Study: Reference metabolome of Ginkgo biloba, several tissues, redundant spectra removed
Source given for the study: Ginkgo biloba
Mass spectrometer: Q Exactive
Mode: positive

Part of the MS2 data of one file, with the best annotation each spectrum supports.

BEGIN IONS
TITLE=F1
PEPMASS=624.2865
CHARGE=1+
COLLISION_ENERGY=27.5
53.0030 4 C3HO+
54.9922 3
57.0342 19 C3H5O+
69.0342 100 C4H5O+
75.0446 8 C3H7O2+
84.0448 9
85.0290 75 C4H5O2+
87.0446 59 C4H7O2+
97.0288 94 C5H5O2+
98.0601 5
115.0392 100 C5H7O3+
127.0393 9 C6H7O3+
133.0495 77 C5H9O4+
145.0494 15 C6H9O4+
150.0765 5 C5H12NO4+
205.2381 5
259.0827 5
481.3675 6
511.8114 6
593.8613 6
END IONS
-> Likely formula C27H42O15 ([M+NH4]+, ion C27H46NO15+). (p = 0.98)

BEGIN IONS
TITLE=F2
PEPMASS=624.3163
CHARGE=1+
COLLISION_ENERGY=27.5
57.0707 32 C4H9+
85.0653 15 C5H9O+
91.0548 21 C7H7+
103.0548 8 C8H7+
105.0703 7 C8H9+
109.0651 8 C7H9O+
119.0494 25 C8H7O+
121.0651 5 C8H9O+
122.0366 6
131.0496 12 C9H7O+
133.0651 6 C9H9O+
137.0597 100 C8H9O2+
147.0441 9 C9H7O2+
151.0752 24 C9H11O2+
161.0598 19 C10H9O2+
162.0679 5
163.0752 6 C10H11O2+
171.0814 6 C12H11O+
175.0754 12 C11H11O2+
179.0704 9 C10H11O3+
187.0752 11 C12H11O2+
205.0862 11 C12H13O3+
267.1385 7 C18H19O2+
273.1478 6
295.1322 11
309.1118 5 C19H17O4+
379.1895 6
397.2006 57 C24H29O5+
END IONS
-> Likely formula C35H42O9 ([M+NH4]+, ion C35H46NO9+). (p = 0.94)

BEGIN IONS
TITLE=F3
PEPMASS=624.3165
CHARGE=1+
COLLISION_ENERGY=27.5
57.0707 46 C4H9+
85.0653 23 C5H9O+
91.0547 14 C7H7+
95.0495 5 C6H7O+
103.0543 5 C8H7+
109.0650 6 C7H9O+
119.0493 9 C8H7O+
121.0649 5 C8H9O+
131.0493 17 C9H7O+
133.0650 4 C9H9O+
137.0597 100 C8H9O2+
143.0855 5 C11H11+
151.0753 23 C9H11O2+
157.0645 5 C11H9O+
161.0594 7 C10H9O2+
163.0750 13 C10H11O2+
171.0802 6 C12H11O+
175.0756 5 C11H11O2+
177.0547 5 C10H9O3+
187.0756 6 C12H11O2+
189.0906 7 C12H13O2+
199.0751 6 C13H11O2+
267.1381 6 C18H19O2+
273.1495 9 C17H21O3+
295.1326 21 C19H19O3+
379.1924 6
397.2006 94 C24H29O5+
398.2037 5
END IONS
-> Likely formula C35H42O9 ([M+NH4]+, ion C35H46NO9+). (p = 0.95)

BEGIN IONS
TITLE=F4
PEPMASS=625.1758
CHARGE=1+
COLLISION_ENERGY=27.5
57.0343 3 C3H5O+
69.0342 3 C4H5O+
71.0499 20 C4H7O+
85.0290 24 C4H5O2+
129.0548 4 C6H9O3+
153.0181 5 C7H5O4+
229.0488 3 C13H9O4+
257.0438 2 C14H9O5+
274.0464 3
285.0385 4
302.0419 9
317.0653 100 C16H13O7+
END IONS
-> Level 2: Isorhamnetin 3-O-neohesperidoside | C28H32O16 | [M+H]+ | COc1cc(-c2oc3cc(O)cc(O)c3c(=O)c2OC2OC(CO)C(O)C(O)C2OC2OC(C)C(O)C(O)C2O)ccc1O Could also be COc1cc(-c2oc3cc(O)cc(O)c3c(=O)c2OCC2OC(OC3OC(C)C(O)C(O)C3O)C(O)C(O)C2O)ccc1O.

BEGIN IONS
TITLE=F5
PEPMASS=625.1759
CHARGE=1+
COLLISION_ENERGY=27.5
57.0341 4 C3H5O+
69.0342 2 C4H5O+
71.0498 18 C4H7O+
85.0290 23 C4H5O2+
97.0289 2 C5H5O2+
129.0547 4 C6H9O3+
153.0181 4 C7H5O4+
257.0455 2 C14H9O5+
274.0477 2
285.0393 3 C15H9O6+
302.0418 10 C15H10O7+•
317.0652 100 C16H13O7+
END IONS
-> Neutral formula C28H32O16 ([M+H]+); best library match isorhamnetin-3-O-rutinoside, SMILES COc1cc(-c2oc3cc(O)cc(O)c3c(=O)c2OC2OC(COC3OC(C)C(O)C(O)C3O)C(O)C(O)C2O)ccc1O. The spectrum does not separate it from COc1cc(-c2oc3cc(O)cc(O)c3c(=O)c2OCC2OC(OC3OC(C)C(O)C(O)C3O)C(O)C(O)C2O)ccc1O.

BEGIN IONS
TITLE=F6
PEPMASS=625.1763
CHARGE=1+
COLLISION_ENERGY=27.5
57.0343 8 C3H5O+
69.0342 9 C4H5O+
71.0498 60 C4H7O+
73.0289 2
75.0447 5 C3H7O2+
81.0339 2
83.0497 8 C5H7O+
85.0290 78 C4H5O2+
87.0444 2
97.0289 7 C5H5O2+
111.0445 4 C6H7O2+
127.0391 3
129.0547 18 C6H9O3+
147.0652 6 C6H11O4+
151.0389 4
153.0182 8 C7H5O4+
274.0470 3
285.0378 4
302.0422 10
317.0653 100 C16H13O7+
329.0657 4
341.0634 2
359.0754 15 C18H15O8+
383.0759 4
427.1017 6 C22H19O9+
445.1138 4
463.1234 6 C22H23O11+
END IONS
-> Composition C28H33O16+; not identified further. Likely class: Flavonoids. (p = 1.00)

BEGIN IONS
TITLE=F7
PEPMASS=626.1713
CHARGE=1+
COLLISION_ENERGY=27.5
70.0659 6
71.0498 35 C4H7O+
84.0447 4
84.0815 3
85.0290 37 C4H5O2+
86.0968 6
105.0704 4 C8H9+
129.0551 8 C6H9O3+
184.0740 5
189.0541 6 C11H9O3+
194.2203 4
199.9124 4
217.0488 18 C12H9O4+
245.0445 22 C13H9O5+
246.1565 4
257.8618 5
271.0346 5
272.2160 4
273.0396 41 C14H9O6+
301.0337 100 C15H9O7+
317.0663 10 C16H13O7+
318.0683 16
461.5415 6
END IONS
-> Likely formula C27H28O16 ([M+NH4]+, ion C27H32NO16+). (p = 0.91)

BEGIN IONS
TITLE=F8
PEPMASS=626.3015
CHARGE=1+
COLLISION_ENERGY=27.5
53.0392 2
57.0341 5 C3H5O+
57.0705 6 C4H9+
69.0342 24 C4H5O+
81.0341 2
85.0290 22 C4H5O2+
87.0445 17 C4H7O2+
91.0547 13 C7H7+
93.0703 100 C7H9+
95.0496 4 C6H7O+
97.0287 25 C5H5O2+
109.0287 2
109.1014 6 C8H13+
110.8781 2
115.0392 34 C5H7O3+
127.0390 5 C6H7O3+
133.0497 23 C5H9O4+
135.1167 16 C10H15+
145.0496 6 C6H9O4+
150.0769 2
174.0745 2
224.8222 2
259.0813 4 C11H15O7+
286.1493 2
295.1027 9 C11H19O9+
END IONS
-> Likely formula C27H44O15 ([M+NH4]+, ion C27H48NO15+). Likely class: Prenol lipids. (p = 0.98)
